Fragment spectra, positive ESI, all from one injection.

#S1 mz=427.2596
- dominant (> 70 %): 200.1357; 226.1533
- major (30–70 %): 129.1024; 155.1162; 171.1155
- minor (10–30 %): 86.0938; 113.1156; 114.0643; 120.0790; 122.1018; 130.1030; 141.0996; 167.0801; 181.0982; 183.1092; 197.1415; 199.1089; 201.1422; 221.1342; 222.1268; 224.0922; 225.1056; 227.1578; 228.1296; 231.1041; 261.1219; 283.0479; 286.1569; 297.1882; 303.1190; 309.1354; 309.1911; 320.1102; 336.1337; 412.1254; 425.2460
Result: Unknown. Retention time: 3.7 min.

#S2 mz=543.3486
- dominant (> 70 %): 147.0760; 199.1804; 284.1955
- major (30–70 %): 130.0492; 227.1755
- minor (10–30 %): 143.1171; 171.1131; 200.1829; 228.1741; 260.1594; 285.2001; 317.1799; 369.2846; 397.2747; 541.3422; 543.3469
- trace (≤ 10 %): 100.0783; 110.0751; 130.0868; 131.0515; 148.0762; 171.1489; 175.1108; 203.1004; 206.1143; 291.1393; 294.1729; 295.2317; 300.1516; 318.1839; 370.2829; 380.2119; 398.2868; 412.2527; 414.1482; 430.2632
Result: Fragment formulas: 284.1955 C14H26N3O3+, 227.1755 C12H23N2O2+, 199.1804 C11H23N2O+, 147.0760 C5H11N2O3+. Ion C25H47N6O7+, likely [M+H]+ of C25H46N6O7; structure open. Confidence 0.94. Retention time: 3.8 min.

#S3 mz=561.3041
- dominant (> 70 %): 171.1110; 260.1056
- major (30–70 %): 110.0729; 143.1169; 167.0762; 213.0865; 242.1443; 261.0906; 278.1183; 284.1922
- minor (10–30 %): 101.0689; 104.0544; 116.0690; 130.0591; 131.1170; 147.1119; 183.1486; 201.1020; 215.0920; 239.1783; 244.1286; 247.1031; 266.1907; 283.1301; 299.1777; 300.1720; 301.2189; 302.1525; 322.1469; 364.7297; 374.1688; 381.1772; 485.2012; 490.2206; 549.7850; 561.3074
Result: No annotation. Retention time: 4.1 min.

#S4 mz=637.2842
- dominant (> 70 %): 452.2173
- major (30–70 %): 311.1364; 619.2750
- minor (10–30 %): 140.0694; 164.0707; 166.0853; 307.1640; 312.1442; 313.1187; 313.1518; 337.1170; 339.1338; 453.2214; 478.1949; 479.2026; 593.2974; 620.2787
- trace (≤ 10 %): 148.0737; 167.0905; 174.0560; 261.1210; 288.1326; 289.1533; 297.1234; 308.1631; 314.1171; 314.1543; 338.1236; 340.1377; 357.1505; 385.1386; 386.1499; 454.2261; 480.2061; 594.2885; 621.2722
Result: Fragment formulas: 619.2750 C33H39N4O8+, 478.1949 C26H28N3O6+, 452.2173 C25H30N3O5+, 337.1170 C19H17N2O4+, 311.1364 C18H19N2O3+, 166.0853 C9H12NO2+. Ion C33H41N4O9+, likely [M+H]+ of C33H40N4O9; structure open. Confidence 0.93. Retention time: 4.2 min.
Chance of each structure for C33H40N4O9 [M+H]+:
  CC1=C(CCC(=O)O)C(=Cc2[nH]c(CC3NC(=O)C(C(O)CO)=C3C)c(C)c2CCC(=O)O)N=C1C=C1NC(=O)C(C)=C1CCO (in silico), p=0.06
  Cc1c(C=O)[nH]c(Cc2[nH]c3c(c2C)C(=O)C(C(=O)O)C3c2[nH]c(CC3NC(=O)C(CO)C3C)c(C)c2CCC(=O)O)c1CCO (in silico), p=0.04
  something else, p=0.90

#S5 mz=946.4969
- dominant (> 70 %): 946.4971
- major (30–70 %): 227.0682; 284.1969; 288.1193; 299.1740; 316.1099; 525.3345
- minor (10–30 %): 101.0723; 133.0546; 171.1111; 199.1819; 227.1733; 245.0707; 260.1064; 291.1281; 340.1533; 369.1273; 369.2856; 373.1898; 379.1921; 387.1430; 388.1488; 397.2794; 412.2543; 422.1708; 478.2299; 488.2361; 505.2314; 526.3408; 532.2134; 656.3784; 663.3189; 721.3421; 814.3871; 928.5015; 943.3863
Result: Unassigned. Retention time: 4.3 min.

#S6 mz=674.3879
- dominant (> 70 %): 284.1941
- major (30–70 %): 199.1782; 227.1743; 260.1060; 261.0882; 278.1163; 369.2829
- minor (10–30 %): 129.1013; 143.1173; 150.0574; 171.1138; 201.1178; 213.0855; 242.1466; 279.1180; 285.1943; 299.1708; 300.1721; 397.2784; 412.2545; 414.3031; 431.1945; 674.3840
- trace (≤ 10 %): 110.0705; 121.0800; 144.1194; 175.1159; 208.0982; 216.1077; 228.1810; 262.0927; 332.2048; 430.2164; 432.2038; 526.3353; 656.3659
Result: Unassigned. Retention time: 4.7 min.

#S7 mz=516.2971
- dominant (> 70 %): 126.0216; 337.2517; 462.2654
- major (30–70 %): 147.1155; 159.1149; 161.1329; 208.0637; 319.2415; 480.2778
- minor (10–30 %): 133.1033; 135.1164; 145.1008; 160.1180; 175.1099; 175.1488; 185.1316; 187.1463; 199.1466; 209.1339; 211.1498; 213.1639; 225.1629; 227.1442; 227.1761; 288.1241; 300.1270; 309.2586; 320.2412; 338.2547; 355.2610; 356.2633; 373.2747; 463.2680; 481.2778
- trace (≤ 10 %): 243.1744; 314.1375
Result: Peaks explained: 462.2654 C26H40NO4S+, 337.2517 C24H33O+, 126.0216 C2H8NO3S+. Ion C26H46NO7S+, likely [M+H]+ of C26H45NO7S; structure open. Likely class: Steroids and steroid derivatives. Confidence 0.98. Retention time: 5.0 min.
Chance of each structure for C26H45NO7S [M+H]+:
  taurohyocholic acid, CC(CCC(=O)NCCS(=O)(=O)O)C1CCC2C3C(O)C(O)C4CC(O)CCC4(C)C3CCC12C, p=0.30
  CC(CCC(=O)NCCS(=O)(=O)O)C1CCC2C3(O)CCC4CC(O)CCC4(C)C3CC(O)C12C, p=0.05
  CC(CCC(=O)NCCS(=O)(=O)O)C1CCC2C3CC(O)C4CC(O)CCC4(C)C3CC(O)C12C, p=0.03
  something else, p=0.62

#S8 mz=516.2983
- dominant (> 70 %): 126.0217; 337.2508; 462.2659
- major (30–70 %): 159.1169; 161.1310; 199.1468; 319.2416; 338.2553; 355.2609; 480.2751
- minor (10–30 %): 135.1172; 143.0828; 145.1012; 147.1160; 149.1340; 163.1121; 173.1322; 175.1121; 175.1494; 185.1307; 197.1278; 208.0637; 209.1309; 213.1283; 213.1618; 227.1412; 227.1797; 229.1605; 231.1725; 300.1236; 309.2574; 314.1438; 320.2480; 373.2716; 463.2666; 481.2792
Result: Main product ions: 337.2508 C24H33O+, 126.0217 C2H8NO3S+. Ion C26H46NO7S+, likely [M+H]+ of C26H45NO7S; structure open. Likely class: Steroids and steroid derivatives. Confidence 0.98. Retention time: 5.0 min.
Chance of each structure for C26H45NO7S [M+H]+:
  taurohyocholic acid, CC(CCC(=O)NCCS(=O)(=O)O)C1CCC2C3C(O)C(O)C4CC(O)CCC4(C)C3CCC12C, p=0.30
  CC(CCC(=O)NCCS(=O)(=O)O)C1CCC2C3(O)CCC4CC(O)CCC4(C)C3CC(O)C12C, p=0.05
  CC(CCC(=O)NCCS(=O)(=O)O)C1CCC2C3CC(O)C4CC(O)CCC4(C)C3CC(O)C12C, p=0.03
  something else, p=0.62

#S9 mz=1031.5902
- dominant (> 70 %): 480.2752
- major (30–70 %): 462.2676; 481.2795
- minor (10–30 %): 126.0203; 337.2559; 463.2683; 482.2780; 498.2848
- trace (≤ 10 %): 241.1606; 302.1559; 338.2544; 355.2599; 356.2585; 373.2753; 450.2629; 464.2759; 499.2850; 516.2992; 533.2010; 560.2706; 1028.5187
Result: Composition C52H91N2O14S2+; not identified further. Likely class: Steroids and steroid derivatives. Confidence 1.00. Retention time: 5.2 min.
Chance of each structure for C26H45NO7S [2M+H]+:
  taurohyocholic acid, CC(CCC(=O)NCCS(=O)(=O)O)C1CCC2C3C(O)C(O)C4CC(O)CCC4(C)C3CCC12C, p=0.30
  something else, p=0.70

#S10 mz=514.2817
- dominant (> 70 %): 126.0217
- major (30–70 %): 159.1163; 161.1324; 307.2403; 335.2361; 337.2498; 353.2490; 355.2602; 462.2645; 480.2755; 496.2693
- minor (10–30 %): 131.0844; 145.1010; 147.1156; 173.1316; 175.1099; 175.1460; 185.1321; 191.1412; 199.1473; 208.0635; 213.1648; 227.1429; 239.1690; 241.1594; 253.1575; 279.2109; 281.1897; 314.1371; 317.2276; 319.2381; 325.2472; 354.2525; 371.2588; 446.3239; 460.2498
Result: Assigned ions: 353.2490 C21H37O2S+, 337.2498 C24H33O+, 335.2361 C24H31O+, 126.0217 C2H8NO3S+. Ion C26H44NO7S+, likely [M+H]+ of C26H43NO7S; structure open. Likely class: Steroids and steroid derivatives. Confidence 0.82. Retention time: 5.2 min.
Chance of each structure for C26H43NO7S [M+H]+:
  CC(CCC(=O)NCCS(=O)(=O)O)C1CCC2C3C(=O)C(O)C4CC(O)CCC4(C)C3CCC12C (in silico), p=0.13
  CC(CCC(=O)NCCS(=O)(=O)O)C1CCC2C3C(OO)C=C4CC(O)CCC4(C)C3CCC12C (in silico), p=0.06
  something else, p=0.81

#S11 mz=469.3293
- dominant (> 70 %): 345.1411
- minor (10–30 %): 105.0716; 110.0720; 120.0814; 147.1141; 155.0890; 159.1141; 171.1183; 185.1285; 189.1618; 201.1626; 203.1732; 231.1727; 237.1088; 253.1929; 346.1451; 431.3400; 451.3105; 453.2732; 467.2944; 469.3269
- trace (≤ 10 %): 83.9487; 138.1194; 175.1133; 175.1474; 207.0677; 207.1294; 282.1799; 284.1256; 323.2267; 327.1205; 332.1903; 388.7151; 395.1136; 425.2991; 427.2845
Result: No confident match or formula. Retention time: 5.5 min.

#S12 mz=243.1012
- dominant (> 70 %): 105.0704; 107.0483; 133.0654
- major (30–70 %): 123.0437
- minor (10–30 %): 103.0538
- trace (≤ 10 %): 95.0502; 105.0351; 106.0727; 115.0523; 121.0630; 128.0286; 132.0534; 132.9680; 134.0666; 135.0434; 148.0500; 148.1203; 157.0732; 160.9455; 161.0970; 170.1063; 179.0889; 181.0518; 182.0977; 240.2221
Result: [M+H]+ of C15H14O3. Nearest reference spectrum Equol, Oc1ccc(C2COc3cc(O)ccc3C2)cc1; the fit is partial, so an isomer is as likely. Compound class: Phenylpropanoids and polyketides > Isoflavonoids. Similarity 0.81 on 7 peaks. Retention time: 5.6 min.

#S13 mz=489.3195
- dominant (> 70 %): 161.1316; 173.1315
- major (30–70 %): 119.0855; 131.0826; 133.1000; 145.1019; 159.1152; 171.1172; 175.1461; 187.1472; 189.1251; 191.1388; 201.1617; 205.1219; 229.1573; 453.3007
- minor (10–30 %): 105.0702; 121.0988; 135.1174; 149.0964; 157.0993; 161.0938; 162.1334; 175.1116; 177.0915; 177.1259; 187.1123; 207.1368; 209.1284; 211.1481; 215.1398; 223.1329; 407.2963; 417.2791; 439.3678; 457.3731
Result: Fragments: 173.1315 C13H17+, 161.1316 C12H17+, 133.1000 C10H13+. Ion C29H45O6+, likely [M+H]+ of C29H44O6; structure open. Confidence 0.78. Retention time: 5.7 min.
Chance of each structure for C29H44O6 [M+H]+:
  CC1(C)CCC2(C(=O)O)CCC3=C(CCC4C3(C)CCC3C4(C)CC(O)C(O)C3(C)C(=O)O)C2C1, p=0.28
  something else, p=0.72

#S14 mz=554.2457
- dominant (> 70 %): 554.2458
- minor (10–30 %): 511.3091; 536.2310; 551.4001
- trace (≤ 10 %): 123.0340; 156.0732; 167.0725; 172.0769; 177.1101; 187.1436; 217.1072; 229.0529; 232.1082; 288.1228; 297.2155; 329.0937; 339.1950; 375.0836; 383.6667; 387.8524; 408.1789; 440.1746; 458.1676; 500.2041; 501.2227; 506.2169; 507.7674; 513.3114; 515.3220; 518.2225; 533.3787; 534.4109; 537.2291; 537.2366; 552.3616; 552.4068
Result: Unknown. Retention time: 5.8 min.

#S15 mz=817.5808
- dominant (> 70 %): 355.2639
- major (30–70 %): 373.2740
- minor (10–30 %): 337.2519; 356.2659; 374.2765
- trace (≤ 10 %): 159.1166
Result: Main product ions: 373.2740 C24H37O3+, 355.2639 C24H35O2+, 337.2519 C24H33O+. Composition C48H81O10+; not identified further. Likely class: Steroids and steroid derivatives. Confidence 1.00. Retention time: 6.2 min.
Chance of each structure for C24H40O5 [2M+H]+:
  cholic acid, CC(CCC(=O)O)C1CCC2C3C(O)CC4CC(O)CCC4(C)C3CC(O)C12C, p=0.30
  something else, p=0.70

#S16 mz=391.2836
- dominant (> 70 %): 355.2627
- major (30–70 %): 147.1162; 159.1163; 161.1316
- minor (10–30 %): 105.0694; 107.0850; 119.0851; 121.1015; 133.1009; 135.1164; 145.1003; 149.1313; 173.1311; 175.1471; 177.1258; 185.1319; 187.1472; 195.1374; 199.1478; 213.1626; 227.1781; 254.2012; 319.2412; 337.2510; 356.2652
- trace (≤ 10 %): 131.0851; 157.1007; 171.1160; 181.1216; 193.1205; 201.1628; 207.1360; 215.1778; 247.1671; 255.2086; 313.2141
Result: Main product ions: 355.2627 C24H35O2+, 159.1163 C12H15+. Ion C24H39O4+, likely [M+H]+ of C24H38O4; structure open. Likely class: Steroids and steroid derivatives. Confidence 0.81. Retention time: 6.2 min.
Chance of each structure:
  CC(CCC(=O)O)C1CCC2C3CC(=O)C4CC(O)CCC4(C)C3CCC12C as [M+H]+, p=0.16
  3beta,7beta-Dihydroxychol-5-en-24-oic Acid, CC(CCC(=O)O)C1CCC2C3C(O)C=C4CC(O)CCC4(C)C3CCC12C as [M+H]+, p=0.06
  Muricholic acid, CC(CCC(=O)O)C1CCC2C3C(O)C(O)C4CC(O)CCC4(C)C3CCC12C as [M+H-H2O]+, p=0.04
  12alpha-hydroxy-3-oxo-5beta-cholan-24-oate, CC(CCC(=O)O)C1CCC2C3CCC4CC(=O)CCC4(C)C3CC(O)C12C as [M+H]+, p=0.04
  something else, p=0.70

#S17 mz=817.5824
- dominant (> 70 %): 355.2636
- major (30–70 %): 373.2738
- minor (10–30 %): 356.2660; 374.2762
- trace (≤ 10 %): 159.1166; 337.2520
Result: Composition C48H81O10+; not identified further. Likely class: Steroids and steroid derivatives. Confidence 1.00. Retention time: 6.2 min.
Chance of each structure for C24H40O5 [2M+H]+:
  cholic acid, CC(CCC(=O)O)C1CCC2C3C(O)CC4CC(O)CCC4(C)C3CC(O)C12C, p=0.30
  something else, p=0.70

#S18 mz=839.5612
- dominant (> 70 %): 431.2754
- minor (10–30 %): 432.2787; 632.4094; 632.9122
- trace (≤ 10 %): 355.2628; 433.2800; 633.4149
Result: Composition C48H80NaO10+; not identified further. Likely class: Steroids and steroid derivatives. Confidence 1.00. Retention time: 6.2 min.

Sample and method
Sample origin: Mus musculus
Mass spectrometer: maXis
Preparation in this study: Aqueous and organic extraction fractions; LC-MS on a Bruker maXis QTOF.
Run details: extract: aqueous
Data set: Mouse dataset
Repository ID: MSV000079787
